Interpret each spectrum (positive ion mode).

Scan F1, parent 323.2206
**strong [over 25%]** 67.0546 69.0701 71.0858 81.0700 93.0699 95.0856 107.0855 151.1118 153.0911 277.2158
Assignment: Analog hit: FA 18:3;O | [M+H]+ | delta +27.9949 | +CO. 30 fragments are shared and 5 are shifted. Likely C19H30O4, observed as [M+H]+. The link is tentative. Observed at 5.4 min.
Annotated peaks: 67.0546 C5H7+; 69.0701 C5H9+; 71.0858 C5H11+; 81.0700 C6H9+; 93.0699 C7H9+; 95.0856 C7H11+; 107.0855 C8H11+; 151.1118 C10H15O+ (loss of C9H16O3); 153.0911 C9H13O2+ (loss of C10H18O2); 277.2158 C18H29O2+ (loss of CH2O2)

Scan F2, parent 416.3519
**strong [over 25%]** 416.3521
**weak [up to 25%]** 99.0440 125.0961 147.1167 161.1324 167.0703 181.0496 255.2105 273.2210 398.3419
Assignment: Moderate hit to Tomatidine, CC1CCC2(NC1)OC1CC3C4CCC5CC(O)CCC5(C)C4CCC3(C)C1C2C; C27H45NO2 as [M+H]+. The formula is firmer than the structure. Observed at 4.7 min.
Annotated peaks: 147.1167 C11H15+; 161.1324 C12H17+; 255.2105 C19H27+ (loss of C8H19NO2); 273.2210 C19H29O+ (loss of C8H17NO); 398.3419 C27H44NO+ (loss of H2O); 416.3521 C27H46NO2+ (precursor)

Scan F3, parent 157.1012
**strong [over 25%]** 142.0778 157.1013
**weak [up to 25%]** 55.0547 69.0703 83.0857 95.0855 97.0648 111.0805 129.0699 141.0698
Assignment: The ion is C12H13+. Confidence 0.99. Observed at 5.0 min.
Annotated peaks: 55.0547 C4H7+ (loss of C8H6); 69.0703 C5H9+ (loss of C7H4); 129.0699 C10H9+ (loss of C2H4); 141.0698 C11H9+ (loss of CH4); 142.0778 C11H10+•; 157.1013 C12H13+ (precursor)

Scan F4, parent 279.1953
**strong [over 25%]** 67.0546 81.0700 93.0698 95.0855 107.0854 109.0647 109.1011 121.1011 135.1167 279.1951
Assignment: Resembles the [M+H]+ spectrum of FA 18:3;O (m/z 295.2268); the precursor differs by -CH4. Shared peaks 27, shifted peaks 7. That gives C17H26O3 ([M+H]+). The link is tentative. Observed at 5.3 min.
Annotated peaks: 67.0546 C5H7+; 81.0700 C6H9+ (loss of C11H18O3); 93.0698 C7H9+ (loss of C10H18O3); 95.0855 C7H11+ (loss of C10H16O3); 107.0854 C8H11+ (loss of C9H16O3); 109.0647 C7H9O+ (loss of C10H18O2); 109.1011 C8H13+ (loss of C9H14O3); 135.1167 C10H15+ (loss of C7H12O3); 279.1951 C17H27O3+ (precursor)

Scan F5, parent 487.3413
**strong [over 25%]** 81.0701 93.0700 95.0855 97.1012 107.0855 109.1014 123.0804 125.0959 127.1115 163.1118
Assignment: The ion is C30H47O5+. Confidence 0.99. Observed at 5.1 min.
Annotated peaks: 81.0701 C6H9+; 93.0700 C7H9+; 95.0855 C7H11+; 97.1012 C7H13+; 107.0855 C8H11+; 109.1014 C8H13+; 127.1115 C8H15O+; 163.1118 C11H15O+

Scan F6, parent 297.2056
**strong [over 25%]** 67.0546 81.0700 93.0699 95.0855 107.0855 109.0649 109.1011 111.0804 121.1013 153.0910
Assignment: C17H29O4+; most likely C17H28O4 as [M+H]+. No structure assigned. Confidence 0.75. Observed at 5.2 min.
Annotated peaks: 67.0546 C5H7+; 81.0700 C6H9+; 93.0699 C7H9+; 95.0855 C7H11+; 107.0855 C8H11+ (loss of C9H18O4); 109.0649 C7H9O+ (loss of C10H20O3); 109.1011 C8H13+ (loss of C9H16O4); 111.0804 C7H11O+ (loss of C10H18O3); 153.0910 C9H13O2+ (loss of C8H16O2)

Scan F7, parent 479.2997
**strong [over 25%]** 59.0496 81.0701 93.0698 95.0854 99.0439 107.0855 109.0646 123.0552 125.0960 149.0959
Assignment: The ion is C27H43O7+. Confidence 0.93. Observed at 4.7 min.
Annotated peaks: 59.0496 C3H7O+; 81.0701 C6H9+; 93.0698 C7H9+; 95.0854 C7H11+; 99.0439 C5H7O2+; 107.0855 C8H11+; 109.0646 C7H9O+

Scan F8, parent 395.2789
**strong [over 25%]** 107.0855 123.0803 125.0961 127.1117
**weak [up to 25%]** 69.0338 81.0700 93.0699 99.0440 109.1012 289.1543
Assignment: The ion is best explained as C23H39O5+. Observed at 4.7 min.
Annotated peaks: 69.0338 C4H5O+; 81.0700 C6H9+; 93.0699 C7H9+; 99.0440 C5H7O2+; 107.0855 C8H11+; 109.1012 C8H13+; 127.1117 C8H15O+

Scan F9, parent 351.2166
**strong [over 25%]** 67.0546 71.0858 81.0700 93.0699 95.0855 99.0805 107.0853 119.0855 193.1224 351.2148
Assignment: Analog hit: FA 18:3;O2 | [M+H-H2O]+ | delta +58.0055 | +C2H2O2. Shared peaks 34, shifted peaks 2. That gives C20H31O5+. The scaffold is a hypothesis. Observed at 5.4 min.
Annotated peaks: 67.0546 C5H7+; 81.0700 C6H9+; 93.0699 C7H9+; 95.0855 C7H11+; 107.0853 C8H11+; 119.0855 C9H11+; 193.1224 C12H17O2+ (loss of C8H14O3); 351.2148 C20H31O5+ (precursor)

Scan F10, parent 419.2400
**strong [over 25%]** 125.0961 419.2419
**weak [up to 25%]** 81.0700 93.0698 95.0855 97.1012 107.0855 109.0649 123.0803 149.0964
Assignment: Ion formula probably C22H36NaO6+. Confidence 0.63. Observed at 4.6 min.
Annotated peaks: 81.0700 C6H9+; 93.0698 C7H9+; 95.0855 C7H11+; 97.1012 C7H13+; 107.0855 C8H11+; 109.0649 C7H9O+; 419.2419 C22H36NaO6+ (precursor)

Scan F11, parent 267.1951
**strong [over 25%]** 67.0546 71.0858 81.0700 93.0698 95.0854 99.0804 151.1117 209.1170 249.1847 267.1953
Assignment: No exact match. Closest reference: FA 18:3;O ([M+H]+ 295.2268), shifted by -28.0313 (-C2H4). (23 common, 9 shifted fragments) So [M+H]+ of C16H26O3. The scaffold is a hypothesis. Observed at 5.3 min.
Annotated peaks: 67.0546 C5H7+; 71.0858 C5H11+ (loss of C11H16O3); 81.0700 C6H9+ (loss of C10H18O3); 93.0698 C7H9+ (loss of C9H18O3); 95.0854 C7H11+ (loss of C9H16O3); 99.0804 C6H11O+ (loss of C10H16O2); 151.1117 C10H15O+ (loss of C6H12O2); 249.1847 C16H25O2+ (loss of H2O); 267.1953 C16H27O3+ (precursor)

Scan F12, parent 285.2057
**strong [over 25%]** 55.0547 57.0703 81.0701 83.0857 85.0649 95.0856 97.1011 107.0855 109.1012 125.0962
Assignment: The ion is C16H29O4+. Confidence 1.00. Observed at 4.8 min.
Annotated peaks: 55.0547 C4H7+; 57.0703 C4H9+; 81.0701 C6H9+; 83.0857 C6H11+; 85.0649 C5H9O+; 95.0856 C7H11+ (loss of C9H18O4); 97.1011 C7H13+ (loss of C9H16O4); 107.0855 C8H11+ (loss of C8H18O4); 109.1012 C8H13+ (loss of C8H16O4)

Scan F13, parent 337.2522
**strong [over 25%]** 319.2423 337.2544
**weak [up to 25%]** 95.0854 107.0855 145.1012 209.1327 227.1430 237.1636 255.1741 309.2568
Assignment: The ion is C24H33O+. Confidence 0.90. Observed at 5.4 min.
Annotated peaks: 95.0854 C7H11+; 107.0855 C8H11+; 145.1012 C11H13+ (loss of C13H20O); 209.1327 C16H17+ (loss of C8H16O); 227.1430 C16H19O+ (loss of C8H14); 237.1636 C18H21+ (loss of C6H12O); 255.1741 C18H23O+ (loss of C6H10); 309.2568 C23H33+ (loss of CO); 319.2423 C24H31+ (loss of H2O); 337.2544 C24H33O+ (precursor)

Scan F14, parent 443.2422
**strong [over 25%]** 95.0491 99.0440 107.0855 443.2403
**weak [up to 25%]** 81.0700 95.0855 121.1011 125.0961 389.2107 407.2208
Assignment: The ion is C26H35O6+. Confidence 1.00. Observed at 4.9 min.
Annotated peaks: 81.0700 C6H9+; 95.0491 C6H7O+; 95.0855 C7H11+; 99.0440 C5H7O2+; 107.0855 C8H11+; 389.2107 C26H29O3+ (loss of 3 H2O); 407.2208 C26H31O4+ (loss of 2 H2O); 443.2403 C26H35O6+ (precursor)

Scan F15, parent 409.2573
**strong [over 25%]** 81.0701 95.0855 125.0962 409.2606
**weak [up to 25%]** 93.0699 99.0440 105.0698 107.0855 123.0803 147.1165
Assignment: Ion formula probably C23H37O6+. This ion alone may not settle the call. Confidence 0.66. Observed at 5.0 min.
Annotated peaks: 81.0701 C6H9+; 93.0699 C7H9+; 95.0855 C7H11+; 99.0440 C5H7O2+; 105.0698 C8H9+; 107.0855 C8H11+; 147.1165 C11H15+; 409.2606 C23H37O6+ (precursor)

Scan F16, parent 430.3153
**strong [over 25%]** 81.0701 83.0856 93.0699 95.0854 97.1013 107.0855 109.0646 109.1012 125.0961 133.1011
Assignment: C23H44NO6+; most likely C23H40O6 as [M+NH4]+. No structure assigned. Confidence 0.95. Observed at 4.9 min.
Annotated peaks: 81.0701 C6H9+; 83.0856 C6H11+; 93.0699 C7H9+; 95.0854 C7H11+; 97.1013 C7H13+; 107.0855 C8H11+; 109.0646 C7H9O+; 109.1012 C8H13+

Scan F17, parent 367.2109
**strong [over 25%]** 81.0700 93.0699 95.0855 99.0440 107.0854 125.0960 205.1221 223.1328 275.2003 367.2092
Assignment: No confident match or formula. Observed at 4.7 min.

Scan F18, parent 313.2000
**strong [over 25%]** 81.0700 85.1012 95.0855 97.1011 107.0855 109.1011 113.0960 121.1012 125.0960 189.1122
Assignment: The ion is C17H29O5+. This ion alone may not settle the call. Confidence 0.97. Observed at 5.0 min.
Annotated peaks: 81.0700 C6H9+; 85.1012 C6H13+; 95.0855 C7H11+; 97.1011 C7H13+; 107.0855 C8H11+; 109.1011 C8H13+; 113.0960 C7H13O+; 189.1122 C9H17O4+ (loss of C8H12O)

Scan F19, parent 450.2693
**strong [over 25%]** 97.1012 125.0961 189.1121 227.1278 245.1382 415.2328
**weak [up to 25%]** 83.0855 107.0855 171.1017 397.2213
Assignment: Ion formula probably C21H40NO9+. Observed at 4.6 min.
Annotated peaks: 83.0855 C6H11+; 97.1012 C7H13+; 107.0855 C8H11+; 171.1017 C9H15O3+; 189.1121 C9H17O4+; 227.1278 C12H19O4+; 245.1382 C12H21O5+; 397.2213 C21H33O7+ (loss of 2 H2O + NH3); 415.2328 C21H35O8+ (loss of H2O + NH3)

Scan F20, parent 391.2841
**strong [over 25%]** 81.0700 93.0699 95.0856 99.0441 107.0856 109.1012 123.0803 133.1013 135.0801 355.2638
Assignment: C24H39O4+; most likely C24H38O4 as [M+H]+. No structure assigned. Confidence 0.84. Observed at 5.2 min.
Annotated peaks: 81.0700 C6H9+; 93.0699 C7H9+; 95.0856 C7H11+; 99.0441 C5H7O2+; 107.0856 C8H11+; 109.1012 C8H13+; 355.2638 C24H35O2+ (loss of 2 H2O)

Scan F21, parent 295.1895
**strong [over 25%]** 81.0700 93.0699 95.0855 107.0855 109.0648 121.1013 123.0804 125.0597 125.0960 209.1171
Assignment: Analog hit: FA 18:3;O2 | [M+H-H2O]+ | delta +1.9793 | +O -CH2. (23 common, 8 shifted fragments) Ion formula C17H27O4+. The formula is firmer than the structure. Observed at 4.6 min.
Annotated peaks: 81.0700 C6H9+; 93.0699 C7H9+; 95.0855 C7H11+; 107.0855 C8H11+ (loss of C9H16O4); 109.0648 C7H9O+ (loss of C10H18O3); 125.0597 C7H9O2+ (loss of C10H18O2)

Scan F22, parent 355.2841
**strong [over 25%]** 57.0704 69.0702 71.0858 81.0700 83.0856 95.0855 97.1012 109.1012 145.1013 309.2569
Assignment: The ion is C21H39O4+. Confidence 1.00. Observed at 5.5 min.
Annotated peaks: 57.0704 C4H9+; 69.0702 C5H9+; 71.0858 C5H11+; 81.0700 C6H9+; 83.0856 C6H11+; 95.0855 C7H11+; 97.1012 C7H13+; 109.1012 C8H13+; 145.1013 C11H13+

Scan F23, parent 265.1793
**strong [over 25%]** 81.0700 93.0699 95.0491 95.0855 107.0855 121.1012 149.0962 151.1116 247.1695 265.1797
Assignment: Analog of 4,4a-Dimethyl-6-prop-1-en-2-yl-1,3,4,5,6,7-hexahydronaphthalen-2-one (C=C(C)C1CC=C2CC(=O)CC(C)C2(C)C1); mass difference +46.0055, +CH2O2. (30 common, 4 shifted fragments) Formula C16H24O3, [M+H]+. The link is tentative. Observed at 4.7 min.
Annotated peaks: 81.0700 C6H9+ (loss of C10H16O3); 93.0699 C7H9+ (loss of C9H16O3); 95.0491 C6H7O+ (loss of C10H18O2); 95.0855 C7H11+ (loss of C9H14O3); 107.0855 C8H11+ (loss of C8H14O3); 247.1695 C16H23O2+ (loss of H2O); 265.1797 C16H25O3+ (precursor)

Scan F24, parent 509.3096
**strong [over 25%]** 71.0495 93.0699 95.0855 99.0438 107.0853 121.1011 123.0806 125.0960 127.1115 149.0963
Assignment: Level 4: C28H44O8 | [M+H]+. Observed at 5.4 min.
Annotated peaks: 71.0495 C4H7O+; 93.0699 C7H9+; 95.0855 C7H11+; 99.0438 C5H7O2+; 107.0853 C8H11+; 127.1115 C8H15O+

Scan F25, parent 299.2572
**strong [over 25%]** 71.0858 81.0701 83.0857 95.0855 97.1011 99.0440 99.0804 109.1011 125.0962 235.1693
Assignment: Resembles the [M+H]+ spectrum of FA 18:3;O (m/z 295.2268); the precursor differs by +H4. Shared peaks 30, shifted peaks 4. Formula C18H34O3, [M+H]+. Treat the relationship as a lead only. Observed at 5.4 min.
Annotated peaks: 71.0858 C5H11+; 81.0701 C6H9+; 83.0857 C6H11+; 95.0855 C7H11+; 97.1011 C7H13+; 99.0804 C6H11O+; 109.1011 C8H13+ (loss of C10H22O3)

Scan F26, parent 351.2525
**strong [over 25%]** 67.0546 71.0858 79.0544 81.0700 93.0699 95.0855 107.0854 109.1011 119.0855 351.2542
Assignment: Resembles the [M+H]+ spectrum of FA 18:3;O (m/z 295.2268); the precursor differs by +C3H4O. 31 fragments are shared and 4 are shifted. So [M+H]+ of C21H34O4. The formula is firmer than the structure. Observed at 5.4 min.
Annotated peaks: 67.0546 C5H7+; 71.0858 C5H11+; 79.0544 C6H7+; 81.0700 C6H9+; 93.0699 C7H9+; 95.0855 C7H11+; 107.0854 C8H11+; 109.1011 C8H13+; 119.0855 C9H11+; 351.2542 C21H35O4+ (precursor)

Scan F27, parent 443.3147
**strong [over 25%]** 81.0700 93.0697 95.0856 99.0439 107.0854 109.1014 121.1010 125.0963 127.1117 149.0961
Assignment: C28H43O4+; most likely C28H42O4 as [M+H]+. No structure assigned. Confidence 0.72. Observed at 5.4 min.
Annotated peaks: 81.0700 C6H9+; 93.0697 C7H9+; 95.0856 C7H11+; 99.0439 C5H7O2+; 107.0854 C8H11+; 109.1014 C8H13+; 127.1117 C8H15O+

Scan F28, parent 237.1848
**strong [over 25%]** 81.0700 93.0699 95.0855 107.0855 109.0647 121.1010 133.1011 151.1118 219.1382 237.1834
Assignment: Not annotated. Observed at 5.0 min.

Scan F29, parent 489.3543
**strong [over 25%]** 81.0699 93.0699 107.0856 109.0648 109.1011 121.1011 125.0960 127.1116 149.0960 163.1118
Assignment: The ion is C30H49O5+. Confidence 1.00. Observed at 5.1 min.
Annotated peaks: 81.0699 C6H9+; 93.0699 C7H9+; 107.0856 C8H11+; 109.0648 C7H9O+; 109.1011 C8H13+; 127.1116 C8H15O+; 163.1118 C11H15O+

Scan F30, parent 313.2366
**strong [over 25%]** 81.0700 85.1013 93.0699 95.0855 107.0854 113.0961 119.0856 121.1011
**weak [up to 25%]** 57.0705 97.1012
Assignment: The ion is C18H33O4+. Confidence 0.99. Observed at 5.0 min.
Annotated peaks: 57.0705 C4H9+; 81.0700 C6H9+; 85.1013 C6H13+; 93.0699 C7H9+; 95.0855 C7H11+; 97.1012 C7H13+; 107.0854 C8H11+; 113.0961 C7H13O+; 119.0856 C9H11+ (loss of C9H22O4)

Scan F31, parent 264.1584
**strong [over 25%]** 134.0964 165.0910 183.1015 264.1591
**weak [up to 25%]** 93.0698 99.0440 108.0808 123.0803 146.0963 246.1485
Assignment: The ion is C15H22NO3+. Confidence 0.99. Observed at 4.6 min.
Annotated peaks: 93.0698 C7H9+ (loss of C8H13NO3); 99.0440 C5H7O2+ (loss of C10H15NO); 108.0808 C7H10N+ (loss of C8H12O3); 134.0964 C9H12N+ (loss of C6H10O3); 146.0963 C10H12N+ (loss of C5H10O3); 165.0910 C10H13O2+ (loss of C5H9NO); 183.1015 C10H15O3+ (loss of C5H7N); 246.1485 C15H20NO2+ (loss of H2O); 264.1591 C15H22NO3+ (precursor)

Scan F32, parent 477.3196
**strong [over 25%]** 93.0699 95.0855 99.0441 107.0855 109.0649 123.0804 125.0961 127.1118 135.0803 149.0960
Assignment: The ion is C28H45O6+. Confidence 0.95. Observed at 4.9 min.
Annotated peaks: 93.0699 C7H9+; 95.0855 C7H11+; 99.0441 C5H7O2+; 107.0855 C8H11+; 109.0649 C7H9O+; 127.1118 C8H15O+

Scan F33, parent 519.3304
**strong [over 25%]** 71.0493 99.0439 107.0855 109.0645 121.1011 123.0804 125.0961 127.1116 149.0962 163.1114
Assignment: The ion is C30H47O7+. Confidence 0.92. Observed at 4.5 min.
Annotated peaks: 71.0493 C4H7O+; 99.0439 C5H7O2+; 107.0855 C8H11+; 109.0645 C7H9O+; 127.1116 C8H15O+; 163.1114 C11H15O+

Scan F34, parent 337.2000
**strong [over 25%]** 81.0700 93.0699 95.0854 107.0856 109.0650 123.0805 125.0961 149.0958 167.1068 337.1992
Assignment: Ion formula probably C19H29O5+. This ion alone may not settle the call. Confidence 0.63. Observed at 4.6 min.
Annotated peaks: 81.0700 C6H9+; 93.0699 C7H9+; 95.0854 C7H11+; 107.0856 C8H11+; 109.0650 C7H9O+; 167.1068 C10H15O2+ (loss of C9H14O3); 337.1992 C19H29O5+ (precursor)

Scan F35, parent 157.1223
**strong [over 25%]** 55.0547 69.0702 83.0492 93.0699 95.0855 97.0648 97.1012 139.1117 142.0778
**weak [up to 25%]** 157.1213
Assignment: C9H17O2+; most likely C9H16O2 as [M+H]+. No structure assigned. Confidence 0.80. Observed at 4.7 min.
Ranked candidates for C9H16O2 [M+H]+: 0.08 Delta-nonalactone, CCCCC1CCCC(=O)O1; 0.04 Allyl hexanoate, C=CCOC(=O)CCCCC; 0.88 something else
Annotated peaks: 55.0547 C4H7+ (loss of C5H10O2); 69.0702 C5H9+ (loss of C4H8O2); 83.0492 C5H7O+ (loss of C4H10O); 93.0699 C7H9+ (loss of C2H8O2); 95.0855 C7H11+ (loss of C2H6O2); 97.0648 C6H9O+ (loss of C3H8O); 97.1012 C7H13+ (loss of C2H4O2); 139.1117 C9H15O+ (loss of H2O); 157.1213 C9H17O2+ (precursor)

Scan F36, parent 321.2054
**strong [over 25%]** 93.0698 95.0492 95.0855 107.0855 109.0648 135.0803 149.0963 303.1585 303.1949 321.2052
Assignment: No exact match. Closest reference: FA 18:3;O2 ([M+H-H2O]+ 293.2111), shifted by +27.9949 (+CO). 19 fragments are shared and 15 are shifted. Ion formula C19H29O4+. The scaffold is a hypothesis. Observed at 4.6 min.
Annotated peaks: 93.0698 C7H9+; 95.0492 C6H7O+; 95.0855 C7H11+; 107.0855 C8H11+; 109.0648 C7H9O+; 303.1949 C19H27O3+ (loss of H2O); 321.2052 C19H29O4+ (precursor)

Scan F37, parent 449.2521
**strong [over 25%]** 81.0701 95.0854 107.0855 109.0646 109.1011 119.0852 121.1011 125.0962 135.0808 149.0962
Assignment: Formula only (level 4): C25H36O7, [M+H]+. Observed at 5.4 min.
Annotated peaks: 81.0701 C6H9+; 95.0854 C7H11+; 107.0855 C8H11+; 109.0646 C7H9O+; 109.1011 C8H13+; 119.0852 C9H11+

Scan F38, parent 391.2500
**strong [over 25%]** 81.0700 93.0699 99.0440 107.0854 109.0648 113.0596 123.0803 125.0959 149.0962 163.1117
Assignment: The ion is C23H35O5+. Confidence 0.98. Observed at 4.9 min.
Annotated peaks: 81.0700 C6H9+; 93.0699 C7H9+; 99.0440 C5H7O2+; 107.0854 C8H11+; 109.0648 C7H9O+; 113.0596 C6H9O2+; 163.1117 C11H15O+

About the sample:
Organism: Homo sapiens
Acquired on: Q Exactive
Sample: time: visit 1; material: stool; extract: ethanol-water (9:1); method: C18 reverse phase, positive mode, Q Exactive; treatment: sleep restriction/sleep loss
Project: ONR Primary - Stool
Keywords: metabolomics, GNPS, Humans, Sleep
